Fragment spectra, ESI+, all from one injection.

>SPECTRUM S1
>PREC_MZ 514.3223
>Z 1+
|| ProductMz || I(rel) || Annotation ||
|| 55.018 || 4 ||  ||
|| 73.029 || 5 || C3H5O2+ ||
|| 81.070 || 9 || C6H9+ ||
|| 83.086 || 4 ||  ||
|| 87.044 || 10 || C4H7O2+ ||
|| 89.060 || 68 || C4H9O2+ ||
|| 97.101 || 5 || C7H13+ ||
|| 99.044 || 71 || C5H7O2+ ||
|| 99.080 || 18 || C6H11O+ ||
|| 117.055 || 3 ||  ||
|| 125.096 || 6 || C8H13O+ ||
|| 133.086 || 44 ||  ||
|| 143.107 || 6 || C8H15O2+ ||
|| 177.112 || 9 || C8H17O4+ ||
|| 215.128 || 100 || C11H19O4+ ||
|| 216.131 || 5 ||  ||
|| 231.159 || 3 ||  ||
|| 259.154 || 14 || C13H23O5+ ||
|| 303.179 || 14 ||  ||
|| 347.207 || 7 ||  ||
|| 479.285 || 4 ||  ||
|| 497.296 || 4 || C23H45O11+ (loss of NH3) ||
Assignment: Ion C23H48NO11+, likely [M+NH4]+ of C23H44O11; structure open. Eluted at 166 s.

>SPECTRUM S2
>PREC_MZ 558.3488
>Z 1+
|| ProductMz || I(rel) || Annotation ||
|| 55.018 || 6 || C3H3O+ ||
|| 69.070 || 2 ||  ||
|| 73.029 || 9 || C3H5O2+ ||
|| 81.070 || 8 || C6H9+ ||
|| 87.044 || 9 || C4H7O2+ ||
|| 89.060 || 43 || C4H9O2+ ||
|| 99.044 || 100 || C5H7O2+ ||
|| 99.080 || 21 || C6H11O+ ||
|| 100.047 || 3 ||  ||
|| 103.039 || 3 ||  ||
|| 117.055 || 6 || C5H9O3+ ||
|| 133.086 || 24 ||  ||
|| 143.070 || 3 ||  ||
|| 143.107 || 4 || C8H15O2+ ||
|| 161.081 || 3 ||  ||
|| 177.112 || 6 || C8H17O4+ ||
|| 187.133 || 6 || C10H19O3+ ||
|| 215.128 || 2 ||  ||
|| 259.154 || 5 || C13H23O5+ ||
|| 303.179 || 3 ||  ||
|| 541.323 || 3 ||  ||
Assignment: Ion C25H52NO12+, likely [M+NH4]+ of C25H48O12; structure open. Eluted at 167 s.

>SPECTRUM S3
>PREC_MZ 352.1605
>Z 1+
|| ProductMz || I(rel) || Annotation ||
|| 57.034 || 11 || C3H5O+ ||
|| 87.044 || 8 || C4H7O2+ ||
|| 89.060 || 3 ||  ||
|| 99.044 || 2 ||  ||
|| 113.060 || 3 ||  ||
|| 117.055 || 5 || C5H9O3+ ||
|| 159.065 || 100 || C7H11O4+ ||
|| 160.069 || 3 ||  ||
|| 275.112 || 28 || C12H19O7+ (loss of C2H7NO2) ||
|| 276.115 || 2 ||  ||
Assignment: Ion formula C14H26NO9+; adduct and structure open. Eluted at 167 s.

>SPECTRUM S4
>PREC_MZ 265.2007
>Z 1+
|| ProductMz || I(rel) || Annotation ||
|| 71.086 || 92 || C5H11+ ||
|| 73.029 || 3 ||  ||
|| 73.065 || 5 || C4H9O+ ||
|| 87.044 || 26 || C4H7O2+ ||
|| 89.060 || 100 || C4H9O2+ ||
|| 99.044 || 7 ||  ||
|| 107.070 || 6 || C4H11O3+ ||
|| 115.112 || 10 || C7H15O+ ||
|| 133.086 || 32 ||  ||
|| 143.107 || 41 ||  ||
|| 151.097 || 5 || C6H15O4+ ||
|| 158.997 || 2 ||  ||
|| 159.139 || 8 || C9H19O2+ ||
|| 177.113 || 8 || C8H17O4+ (loss of C5H12O) ||
|| 189.022 || 2 ||  ||
|| 191.070 || 3 ||  ||
|| 195.123 || 12 || C8H19O5+ (loss of C5H10) ||
|| 247.133 || 2 ||  ||
|| 265.201 || 11 || C13H29O5+ (precursor) ||
Assignment: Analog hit: Tetraethyleneglycol monobutyl ether | CCCCOCCOCCOCCOCCO | [M+H]+ | delta +14.0157 | +CH2. So [M+H]+ of C13H28O5. The link is tentative. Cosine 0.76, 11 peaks. Eluted at 169 s.

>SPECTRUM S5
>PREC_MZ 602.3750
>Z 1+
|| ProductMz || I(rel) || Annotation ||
|| 55.018 || 5 || C3H3O+ ||
|| 73.029 || 5 || C3H5O2+ ||
|| 81.070 || 8 || C6H9+ ||
|| 83.086 || 4 ||  ||
|| 87.044 || 12 || C4H7O2+ ||
|| 89.060 || 85 || C4H9O2+ ||
|| 97.101 || 5 || C7H13+ ||
|| 99.044 || 77 || C5H7O2+ ||
|| 99.080 || 17 || C6H11O+ ||
|| 117.055 || 2 ||  ||
|| 125.096 || 7 || C8H13O+ ||
|| 131.070 || 3 ||  ||
|| 133.086 || 53 ||  ||
|| 143.107 || 4 || C8H15O2+ ||
|| 177.112 || 12 || C8H17O4+ ||
|| 197.117 || 3 ||  ||
|| 215.128 || 100 || C11H19O4+ ||
|| 216.131 || 5 ||  ||
|| 259.154 || 15 || C13H23O5+ ||
|| 303.180 || 12 || C15H27O6+ ||
|| 347.207 || 6 ||  ||
|| 391.233 || 3 ||  ||
Assignment: Ion C27H56NO13+, likely [M+NH4]+ of C27H52O13; structure open. Eluted at 170 s.

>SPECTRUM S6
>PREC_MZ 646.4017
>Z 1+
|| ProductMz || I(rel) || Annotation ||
|| 55.018 || 6 || C3H3O+ ||
|| 73.029 || 10 || C3H5O2+ ||
|| 81.070 || 5 || C6H9+ ||
|| 87.044 || 9 || C4H7O2+ ||
|| 89.060 || 52 || C4H9O2+ ||
|| 99.044 || 100 || C5H7O2+ ||
|| 99.080 || 16 || C6H11O+ ||
|| 100.047 || 2 ||  ||
|| 117.055 || 8 || C5H9O3+ ||
|| 131.070 || 2 ||  ||
|| 133.086 || 31 ||  ||
|| 143.070 || 2 ||  ||
|| 143.106 || 3 ||  ||
|| 161.081 || 3 ||  ||
|| 177.112 || 7 || C8H17O4+ ||
|| 187.133 || 2 ||  ||
|| 215.128 || 5 || C11H19O4+ ||
Assignment: Ion C29H60NO14+, likely [M+NH4]+ of C29H56O14; structure open. Likely class: Carboxylic acids and derivatives. Eluted at 170 s.
Candidates for C29H56O14 [M+NH4]+, with the chance of each: C#CCOCCOCCOCCOCCOCCOCCOCCOCCOCCOCCOCCOCCOCCO 21% | not listed 79%

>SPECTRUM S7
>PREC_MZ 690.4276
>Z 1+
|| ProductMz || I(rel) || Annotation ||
|| 55.018 || 7 || C3H3O+ ||
|| 73.029 || 5 || C3H5O2+ ||
|| 81.070 || 8 || C6H9+ ||
|| 87.044 || 17 || C4H7O2+ ||
|| 89.060 || 100 || C4H9O2+ ||
|| 99.044 || 98 || C5H7O2+ ||
|| 99.080 || 17 || C6H11O+ ||
|| 113.096 || 2 ||  ||
|| 117.055 || 3 ||  ||
|| 125.096 || 3 ||  ||
|| 131.070 || 4 || C6H11O3+ ||
|| 133.086 || 63 ||  ||
|| 143.070 || 4 ||  ||
|| 143.107 || 6 || C8H15O2+ ||
|| 177.112 || 15 || C8H17O4+ ||
|| 187.133 || 3 ||  ||
|| 215.128 || 33 || C11H19O4+ ||
|| 259.154 || 6 || C13H23O5+ ||
|| 303.179 || 5 || C15H27O6+ ||
|| 347.206 || 3 ||  ||
|| 391.233 || 3 ||  ||
|| 447.347 || 2 ||  ||
Assignment: Ion C31H64NO15+, likely [M+NH4]+ of C31H60O15; structure open. Eluted at 174 s.
Candidates for C31H60O15 [M+NH4]+, with the chance of each: C#CCOCCOCCOCCOCCOCCOCCOCCOCCOCCOCCOCCOCCOCCOCCO 19% | C=CC(=O)OCCOCCOCCOCCOCCOCCOCCOCCOCCOCCOCCOCCOCCOCC 6% | not listed 75%

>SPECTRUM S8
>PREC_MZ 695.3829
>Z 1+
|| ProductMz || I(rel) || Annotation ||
|| 73.029 || 3 || C3H5O2+ ||
|| 80.948 || 2 ||  ||
|| 86.973 || 1 ||  ||
|| 87.044 || 7 || C4H7O2+ ||
|| 89.060 || 19 || C4H9O2+ ||
|| 99.044 || 11 || C5H7O2+ ||
|| 100.047 || 2 ||  ||
|| 101.060 || 2 || C5H9O2+ ||
|| 101.962 || 1 ||  ||
|| 133.086 || 9 ||  ||
|| 139.904 || 2 ||  ||
|| 236.288 || 2 ||  ||
|| 324.370 || 2 ||  ||
|| 408.135 || 2 ||  ||
|| 604.328 || 2 ||  ||
|| 695.382 || 100 || C31H60NaO15+ (precursor) ||
Assignment: Ion C31H60NaO15+, likely [M+Na]+ of C31H60O15; structure open. This ion alone may not settle the call. Eluted at 175 s.

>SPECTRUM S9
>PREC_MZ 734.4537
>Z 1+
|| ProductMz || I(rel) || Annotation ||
|| 55.018 || 7 || C3H3O+ ||
|| 73.029 || 5 || C3H5O2+ ||
|| 73.065 || 2 ||  ||
|| 81.070 || 8 || C6H9+ ||
|| 87.044 || 17 || C4H7O2+ ||
|| 89.060 || 93 || C4H9O2+ ||
|| 99.044 || 100 || C5H7O2+ ||
|| 99.080 || 17 || C6H11O+ ||
|| 107.070 || 2 ||  ||
|| 113.096 || 2 ||  ||
|| 117.055 || 3 ||  ||
|| 131.070 || 5 || C6H11O3+ ||
|| 133.086 || 58 ||  ||
|| 143.070 || 4 ||  ||
|| 143.107 || 5 || C8H15O2+ ||
|| 175.097 || 2 ||  ||
|| 177.112 || 14 || C8H17O4+ ||
|| 187.133 || 3 ||  ||
|| 215.128 || 12 || C11H19O4+ ||
|| 259.153 || 2 ||  ||
|| 303.180 || 3 ||  ||
|| 447.347 || 2 ||  ||
Assignment: Ion C33H68NO16+, likely [M+NH4]+ of C33H64O16; structure open. Eluted at 175 s.

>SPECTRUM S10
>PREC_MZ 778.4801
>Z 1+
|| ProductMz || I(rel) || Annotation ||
|| 55.018 || 7 || C3H3O+ ||
|| 69.070 || 2 ||  ||
|| 73.029 || 5 || C3H5O2+ ||
|| 73.065 || 3 ||  ||
|| 81.070 || 7 || C6H9+ ||
|| 87.044 || 17 || C4H7O2+ ||
|| 89.060 || 92 || C4H9O2+ ||
|| 99.044 || 100 || C5H7O2+ ||
|| 99.080 || 15 || C6H11O+ ||
|| 107.070 || 2 ||  ||
|| 113.096 || 3 ||  ||
|| 117.055 || 3 ||  ||
|| 131.070 || 4 || C6H11O3+ ||
|| 133.086 || 59 ||  ||
|| 143.070 || 4 ||  ||
|| 143.107 || 5 || C8H15O2+ ||
|| 175.096 || 3 ||  ||
|| 177.112 || 12 || C8H17O4+ ||
|| 187.133 || 3 ||  ||
|| 215.128 || 13 || C11H19O4+ ||
|| 259.153 || 3 ||  ||
|| 447.348 || 3 ||  ||
Assignment: Ion C35H72NO17+, likely [M+NH4]+ of C35H68O17; structure open. Eluted at 176 s.
Candidates for C35H68O17 [M+NH4]+, with the chance of each: C#CCOCCOCCOCCOCCOCCOCCOCCOCCOCCOCCOCCOCCOCCOCCOCCOCCO 16% | not listed 84%

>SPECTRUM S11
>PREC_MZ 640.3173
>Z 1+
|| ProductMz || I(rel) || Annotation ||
|| 55.018 || 7 || C3H3O+ ||
|| 67.055 || 4 ||  ||
|| 73.029 || 5 || C3H5O2+ ||
|| 81.070 || 3 ||  ||
|| 87.044 || 2 ||  ||
|| 89.060 || 6 || C4H9O2+ ||
|| 99.044 || 100 || C5H7O2+ ||
|| 99.080 || 2 ||  ||
|| 109.101 || 4 || C8H13+ ||
|| 117.018 || 12 || C4H5O4+ ||
|| 133.086 || 2 ||  ||
|| 199.133 || 28 || C11H19O3+ ||
|| 200.137 || 5 ||  ||
|| 331.139 || 3 ||  ||
Assignment: Precursor ion composition C28H50NO15+; no structure assigned. Eluted at 185 s.

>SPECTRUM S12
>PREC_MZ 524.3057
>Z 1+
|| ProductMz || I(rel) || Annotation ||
|| 55.018 || 7 || C3H3O+ ||
|| 81.070 || 7 || C6H9+ ||
|| 87.044 || 6 || C4H7O2+ ||
|| 89.060 || 24 || C4H9O2+ ||
|| 99.044 || 100 || C5H7O2+ ||
|| 99.080 || 7 || C6H11O+ ||
|| 100.047 || 2 ||  ||
|| 133.086 || 25 ||  ||
|| 143.107 || 2 ||  ||
|| 231.158 || 2 ||  ||
|| 259.154 || 2 ||  ||
|| 303.179 || 8 || C15H27O6+ ||
|| 357.191 || 8 ||  ||
Assignment: Ion C24H46NO11+, likely [M+NH4]+ of C24H42O11; structure open. Likely class: Organooxygen compounds. Eluted at 200 s.

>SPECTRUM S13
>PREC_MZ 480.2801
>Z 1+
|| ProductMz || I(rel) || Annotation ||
|| 55.018 || 6 || C3H3O+ ||
|| 81.070 || 6 || C6H9+ ||
|| 87.044 || 4 || C4H7O2+ ||
|| 89.060 || 15 || C4H9O2+ ||
|| 99.044 || 100 || C5H7O2+ ||
|| 99.080 || 5 || C6H11O+ ||
|| 100.047 || 2 ||  ||
|| 133.086 || 15 ||  ||
|| 193.086 || 4 ||  ||
|| 303.180 || 5 || C15H27O6+ ||
|| 313.163 || 6 ||  ||
Assignment: Ion C22H42NO10+, likely [M+NH4]+ of C22H38O10; structure open. Eluted at 200 s.

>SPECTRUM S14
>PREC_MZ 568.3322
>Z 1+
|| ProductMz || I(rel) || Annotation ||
|| 55.018 || 8 || C3H3O+ ||
|| 81.070 || 5 || C6H9+ ||
|| 87.044 || 4 || C4H7O2+ ||
|| 89.060 || 29 || C4H9O2+ ||
|| 99.044 || 100 || C5H7O2+ ||
|| 99.080 || 6 || C6H11O+ ||
|| 100.047 || 3 ||  ||
|| 122.081 || 2 ||  ||
|| 133.086 || 18 ||  ||
|| 143.070 || 3 ||  ||
|| 177.112 || 5 || C8H17O4+ ||
|| 303.179 || 4 ||  ||
|| 347.206 || 4 ||  ||
|| 357.191 || 6 ||  ||
|| 401.217 || 2 ||  ||
Assignment: Ion C26H50NO12+, likely [M+NH4]+ of C26H46O12; structure open. Eluted at 201 s.

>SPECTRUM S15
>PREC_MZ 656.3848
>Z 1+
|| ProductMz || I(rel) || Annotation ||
|| 55.018 || 8 || C3H3O+ ||
|| 81.070 || 3 ||  ||
|| 87.044 || 3 ||  ||
|| 89.060 || 22 || C4H9O2+ ||
|| 99.044 || 100 || C5H7O2+ ||
|| 99.080 || 6 || C6H11O+ ||
|| 100.047 || 2 ||  ||
|| 133.086 || 14 ||  ||
|| 143.070 || 4 ||  ||
|| 177.112 || 3 ||  ||
|| 231.123 || 2 ||  ||
Assignment: Ion C30H58NO14+, likely [M+NH4]+ of C30H54O14; structure open. Likely class: Carboxylic acids and derivatives. Eluted at 202 s.

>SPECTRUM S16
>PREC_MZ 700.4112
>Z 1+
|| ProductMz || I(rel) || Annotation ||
|| 55.018 || 8 || C3H3O+ ||
|| 81.070 || 3 ||  ||
|| 87.044 || 3 ||  ||
|| 89.060 || 22 || C4H9O2+ ||
|| 99.044 || 100 || C5H7O2+ ||
|| 99.080 || 5 || C6H11O+ ||
|| 100.047 || 2 ||  ||
|| 133.086 || 14 ||  ||
|| 143.070 || 4 ||  ||
|| 177.112 || 3 ||  ||
Assignment: Ion C32H62NO15+, likely [M+NH4]+ of C32H58O15; structure open. Likely class: Carboxylic acids and derivatives. Eluted at 203 s.

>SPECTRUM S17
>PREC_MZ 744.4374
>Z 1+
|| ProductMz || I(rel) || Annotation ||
|| 55.018 || 7 || C3H3O+ ||
|| 81.070 || 3 ||  ||
|| 87.044 || 3 ||  ||
|| 89.060 || 18 || C4H9O2+ ||
|| 99.044 || 100 || C5H7O2+ ||
|| 99.080 || 4 || C6H11O+ ||
|| 100.047 || 2 ||  ||
|| 133.086 || 12 ||  ||
|| 143.070 || 3 ||  ||
|| 177.112 || 3 ||  ||
|| 231.123 || 2 ||  ||
Assignment: Ion C34H66NO16+, likely [M+NH4]+ of C34H62O16; structure open. Eluted at 203 s.

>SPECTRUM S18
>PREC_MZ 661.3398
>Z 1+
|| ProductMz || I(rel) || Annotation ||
|| 89.060 || 3 || C4H9O2+ ||
|| 99.044 || 14 || C5H7O2+ ||
|| 133.086 || 2 ||  ||
|| 139.868 || 2 ||  ||
|| 142.045 || 2 ||  ||
|| 226.981 || 2 ||  ||
|| 281.190 || 2 || C20H25O+ ||
|| 308.765 || 2 ||  ||
|| 661.340 || 100 || C30H54NaO14+ (precursor) ||
Assignment: Ion C30H54NaO14+, likely [M+Na]+ of C30H54O14; structure open. This ion alone may not settle the call. Eluted at 204 s.

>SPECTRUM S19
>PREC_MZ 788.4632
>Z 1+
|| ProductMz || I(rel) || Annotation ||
|| 55.018 || 7 || C3H3O+ ||
|| 81.070 || 2 ||  ||
|| 87.044 || 3 ||  ||
|| 89.060 || 17 || C4H9O2+ ||
|| 99.044 || 100 || C5H7O2+ ||
|| 99.080 || 4 ||  ||
|| 133.086 || 10 ||  ||
|| 143.070 || 4 || C7H11O3+ ||
|| 177.112 || 2 ||  ||
|| 231.123 || 3 ||  ||
Assignment: Ion C36H70NO17+, likely [M+NH4]+ of C36H66O17; structure open. Eluted at 205 s.

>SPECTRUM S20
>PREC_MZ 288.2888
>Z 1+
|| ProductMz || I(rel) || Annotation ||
|| 55.055 || 1 ||  ||
|| 57.070 || 7 || C4H9+ ||
|| 70.066 || 4 ||  ||
|| 71.086 || 6 || C5H11+ ||
|| 73.029 || 1 ||  ||
|| 83.085 || 2 || C6H11+ ||
|| 85.101 || 3 || C6H13+ ||
|| 88.076 || 14 ||  ||
|| 99.045 || 1 ||  ||
|| 102.055 || 4 ||  ||
|| 106.086 || 28 ||  ||
|| 109.028 || 3 ||  ||
|| 116.071 || 9 ||  ||
|| 118.123 || 4 ||  ||
|| 127.039 || 4 ||  ||
|| 201.007 || 1 ||  ||
|| 219.017 || 1 ||  ||
|| 242.907 || 2 ||  ||
|| 247.013 || 3 ||  ||
|| 265.022 || 2 ||  ||
|| 270.241 || 2 ||  ||
|| 288.289 || 100 || C17H38NO2+ (precursor) ||
Assignment: Ion formula C17H38NO2+; adduct and structure open. Likely class: Fatty Acyls. Eluted at 212 s.

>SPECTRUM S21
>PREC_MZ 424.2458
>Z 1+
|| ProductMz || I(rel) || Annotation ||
|| 55.055 || 4 || C4H7+ ||
|| 57.034 || 6 || C3H5O+ ||
|| 57.070 || 2 ||  ||
|| 67.055 || 4 || C5H7+ ||
|| 69.070 || 10 || C5H9+ ||
|| 80.948 || 5 ||  ||
|| 81.070 || 6 || C6H9+ ||
|| 83.086 || 11 || C6H11+ ||
|| 93.070 || 4 ||  ||
|| 95.086 || 6 || C7H11+ ||
|| 97.101 || 5 || C7H13+ ||
|| 109.101 || 7 || C8H13+ ||
|| 121.101 || 10 || C9H13+ ||
|| 135.117 || 7 || C10H15+ ||
|| 283.226 || 100 || C17H31O3+ ||
|| 284.230 || 9 ||  ||
Assignment: Lipid: LPE 14:1 (C19H38NO7P, [M+H]+). Eluted at 213 s.

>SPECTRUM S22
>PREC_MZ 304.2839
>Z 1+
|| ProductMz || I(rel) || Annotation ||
|| 56.050 || 6 || C3H6N+ ||
|| 57.070 || 3 || C4H9+ ||
|| 58.066 || 6 || C3H8N+ ||
|| 60.045 || 1 ||  ||
|| 71.086 || 2 || C5H11+ ||
|| 74.060 || 8 || C3H8NO+ ||
|| 85.101 || 1 ||  ||
|| 86.060 || 2 || C4H8NO+ ||
|| 88.076 || 8 || C4H10NO+ ||
|| 91.054 || 2 || C7H7+ ||
|| 118.086 || 4 || C5H12NO2+ ||
|| 122.081 || 8 || C4H12NO3+ ||
|| 212.237 || 1 ||  ||
|| 256.263 || 37 || C16H34NO+ (loss of CH4O2) ||
|| 257.266 || 2 ||  ||
|| 286.274 || 2 || C17H36NO2+ (loss of H2O) ||
|| 304.284 || 100 || C17H38NO3+ (precursor) ||
Assignment: Ion formula C17H38NO3+; adduct and structure open. Eluted at 222 s.

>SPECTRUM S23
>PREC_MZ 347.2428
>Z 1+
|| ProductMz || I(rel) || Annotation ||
|| 55.055 || 7 || C4H7+ ||
|| 57.034 || 8 || C3H5O+ ||
|| 57.070 || 29 || C4H9+ ||
|| 61.029 || 8 || C2H5O2+ ||
|| 67.055 || 6 || C5H7+ ||
|| 69.034 || 100 || C4H5O+ ||
|| 71.086 || 19 || C5H11+ ||
|| 81.034 || 15 || C5H5O+ ||
|| 81.070 || 8 || C6H9+ ||
|| 83.049 || 36 || C5H7O+ ||
|| 83.086 || 6 || C6H11+ ||
|| 85.029 || 12 || C4H5O2+ ||
|| 85.101 || 13 || C6H13+ ||
|| 95.086 || 25 || C7H11+ ||
|| 99.044 || 18 || C5H7O2+ ||
|| 109.101 || 18 || C8H13+ ||
|| 111.044 || 28 || C6H7O2+ ||
|| 129.055 || 96 || C6H9O3+ ||
|| 147.065 || 21 || C6H11O4+ ||
|| 183.174 || 12 || C12H23O+ ||
|| 329.232 || 28 || C18H33O5+ (loss of H2O) ||
|| 330.237 || 4 ||  ||
Assignment: Ion C18H35O6+, likely [M+H]+ of C18H34O6; structure open. Eluted at 244 s.
Candidates, with the chance of each: Sorbitan monolaurate, CCCCCCCCCCCC(=O)OCC(O)C1OCC(O)C1O as [M+H]+ 43% | CCCCCCCCCCCC(=O)OC(CO)C1OCC(O)C1O as [M+H]+ 9% | CCCCCCCCCCCC(=O)OC(CO)C(O)C(O)C(O)CO as [M+H-H2O]+ 8% | (3,4,5-trihydroxyoxan-2-yl)methyl dodecanoate, CCCCCCCCCCCC(=O)OCC1OCC(O)C(O)C1O as [M+H]+ 5% | [(2R,3R,4R,5S)-2,3,4,5,6-pentahydroxyhexyl] dodecanoate, CCCCCCCCCCCC(=O)OCC(O)C(O)C(O)C(O)CO as [M+H-H2O]+ 5% | not listed 30%

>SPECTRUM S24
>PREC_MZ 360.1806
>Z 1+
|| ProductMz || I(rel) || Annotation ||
|| 69.034 || 3 ||  ||
|| 85.029 || 17 || C4H5O2+ ||
|| 97.028 || 6 || C5H5O2+ ||
|| 105.034 || 38 || C7H5O+ ||
|| 127.039 || 17 || C6H7O3+ ||
|| 145.050 || 11 || C6H9O4+ ||
|| 163.075 || 100 || C10H11O2+ ||
|| 164.079 || 5 ||  ||
Assignment: Ion formula C20H26NO5+; adduct and structure open. Likely class: Benzene and substituted derivatives. Eluted at 271 s.

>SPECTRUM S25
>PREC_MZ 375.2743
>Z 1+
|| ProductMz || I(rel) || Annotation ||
|| 55.055 || 10 || C4H7+ ||
|| 57.034 || 9 || C3H5O+ ||
|| 57.070 || 25 || C4H9+ ||
|| 61.029 || 8 || C2H5O2+ ||
|| 67.055 || 7 || C5H7+ ||
|| 69.034 || 100 || C4H5O+ ||
|| 69.070 || 6 || C5H9+ ||
|| 71.086 || 23 || C5H11+ ||
|| 81.034 || 20 || C5H5O+ ||
|| 81.070 || 11 || C6H9+ ||
|| 83.049 || 41 || C5H7O+ ||
|| 85.028 || 14 || C4H5O2+ ||
|| 85.101 || 15 || C6H13+ ||
|| 95.086 || 22 || C7H11+ ||
|| 99.044 || 14 || C5H7O2+ ||
|| 109.101 || 11 || C8H13+ ||
|| 111.044 || 26 || C6H7O2+ ||
|| 123.117 || 6 || C9H15+ ||
|| 129.055 || 94 || C6H9O3+ ||
|| 147.065 || 20 || C6H11O4+ ||
|| 211.205 || 10 || C14H27O+ ||
|| 357.264 || 28 || C20H37O5+ (loss of H2O) ||
Assignment: Ion formula C20H39O6+; adduct and structure open. Eluted at 274 s.

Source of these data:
Source given for the study: environmental samples
Acquired on: Q Exactive
Preparation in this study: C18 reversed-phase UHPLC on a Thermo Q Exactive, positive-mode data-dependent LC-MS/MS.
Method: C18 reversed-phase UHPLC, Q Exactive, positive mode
Dataset: EMP 500 Metabolomics
